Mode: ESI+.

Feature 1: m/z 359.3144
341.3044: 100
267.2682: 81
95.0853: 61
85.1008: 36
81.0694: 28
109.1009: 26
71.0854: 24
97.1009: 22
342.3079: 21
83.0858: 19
Tentative: MG 18:0 (C21H42O4, [M+H]+). Class: monoacylglycerol. It comes off at 16.0 min.
Peak assignments: 71.0854 C5H11+; 81.0694 C6H9+; 83.0858 C6H11+; 85.1008 C6H13+; 95.0853 C7H11+; 97.1009 C7H13+; 109.1009 C8H13+; 267.2682 C18H35O+ (loss of C3H8O3); 341.3044 C21H41O3+ (loss of H2O)

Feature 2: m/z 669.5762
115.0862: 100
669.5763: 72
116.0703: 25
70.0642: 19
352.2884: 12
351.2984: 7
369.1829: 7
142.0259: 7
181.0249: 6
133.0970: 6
C39H77N2O6+; most likely C39H76N2O6 as [M+H]+. No structure assigned. Class: Carboxylic acids and derivatives. It comes off at 16.1 min.
Chance of each structure for C39H76N2O6 [M+H]+: 0.15 CCCCCCCCCCCCCCCC(O)CC(=O)OC(CCCCCCCCCCCCC)CC(=O)NC(CCCN)C(=O)O (in silico); 0.03 CC(C)CCCCCCCCCCCC(O)CC(=O)OC(CCCCCCCCCCCC(C)C)CC(=O)NC(CCCN)C(=O)O (in silico); 0.82 not listed
Peak assignments: 70.0642 C4H8N+; 115.0862 C5H11N2O+; 116.0703 C5H10NO2+; 133.0970 C5H13N2O2+; 351.2984 C21H39N2O2+; 669.5763 precursor

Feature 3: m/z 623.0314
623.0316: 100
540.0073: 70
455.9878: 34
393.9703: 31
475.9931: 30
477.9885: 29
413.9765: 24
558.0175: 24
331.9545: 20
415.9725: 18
Unassigned. It comes off at 16.2 min.

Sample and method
Organism: Burkholderia cenocepacia
Acquired on: impact II
Strain: K56-2
Extract: ethyl acetate
Genotype: hmgA mutant (pyomelanin-producing)
Method: positive mode, impact II
Medium: M9 minimal medium
Dataset: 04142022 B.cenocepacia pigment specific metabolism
